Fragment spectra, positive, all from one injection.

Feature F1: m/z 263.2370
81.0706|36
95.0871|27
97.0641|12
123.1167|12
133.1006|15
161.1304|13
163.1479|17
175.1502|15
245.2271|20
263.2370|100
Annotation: Ion formula C18H31O+; adduct and structure open. Possibly formed in the source. Eluted at 6.7 min.
Peak formulas, by exact mass: 81.0706 C6H9+ loss of C12H22O; 97.0641 C6H9O+ loss of C12H22; 123.1167 C9H15+ loss of C9H16O; 133.1006 C10H13+ loss of C8H18O; 163.1479 C12H19+ loss of C6H12O; 245.2271 C18H29+ loss of H2O; 263.2370 C18H31O+ (precursor)

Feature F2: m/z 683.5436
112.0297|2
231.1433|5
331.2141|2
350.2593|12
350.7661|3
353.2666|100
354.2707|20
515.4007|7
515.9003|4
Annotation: Ion formula C38H76NaO8+; adduct and structure open. Eluted at 6.9 min.
Peak formulas, by exact mass: 353.2666 C19H38NaO4+

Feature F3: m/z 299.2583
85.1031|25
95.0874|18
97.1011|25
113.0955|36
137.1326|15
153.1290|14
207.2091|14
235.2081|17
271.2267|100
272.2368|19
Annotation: Ion formula C18H35O3+; adduct and structure open. Eluted at 7.0 min.
Peak formulas, by exact mass: 97.1011 C7H13+; 113.0955 C7H13O+ loss of C11H22O2; 137.1326 C10H17+ loss of C8H18O3; 271.2267 C16H31O3+ loss of C2H4

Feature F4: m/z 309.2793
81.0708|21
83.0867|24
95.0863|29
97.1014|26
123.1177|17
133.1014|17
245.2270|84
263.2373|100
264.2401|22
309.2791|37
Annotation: Ion formula C20H37O2+; adduct and structure open. Eluted at 7.1 min.
Peak formulas, by exact mass: 81.0708 C6H9+; 95.0863 C7H11+; 97.1014 C7H13+; 123.1177 C9H15+ loss of C11H22O2; 133.1014 C10H13+ loss of C10H24O2; 245.2270 C18H29+ loss of C2H8O2; 263.2373 C18H31O+ loss of C2H6O; 309.2791 C20H37O2+ (precursor)

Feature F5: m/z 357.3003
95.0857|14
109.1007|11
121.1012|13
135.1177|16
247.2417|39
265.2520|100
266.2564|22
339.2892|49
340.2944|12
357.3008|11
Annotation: Lipid MG 18:1 (C21H40O4, [M+H]+), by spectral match. Double-bond position and branching are not determined. Eluted at 7.2 min.
Peak formulas, by exact mass: 95.0857 C7H11+; 109.1007 C8H13+; 121.1012 C9H13+; 135.1177 C10H15+; 247.2417 C18H31+ loss of C3H10O4; 265.2520 C18H33O+ loss of C3H8O3; 339.2892 C21H39O3+ loss of H2O; 357.3008 C21H41O4+ (precursor)

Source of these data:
Organism: Homo sapiens
Mass spectrometer: impact
Study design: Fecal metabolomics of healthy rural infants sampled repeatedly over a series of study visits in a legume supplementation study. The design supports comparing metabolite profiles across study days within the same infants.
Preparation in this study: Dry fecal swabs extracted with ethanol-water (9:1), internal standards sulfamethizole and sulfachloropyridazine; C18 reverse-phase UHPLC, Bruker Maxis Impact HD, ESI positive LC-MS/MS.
Sample metadata: clinical group: healthy; material: feces; method: C18 reverse phase, ESI positive, Maxis Impact HD; time: day 2; extract: ethanol-water (9:1)
Project: Malawi Legume Study
Repository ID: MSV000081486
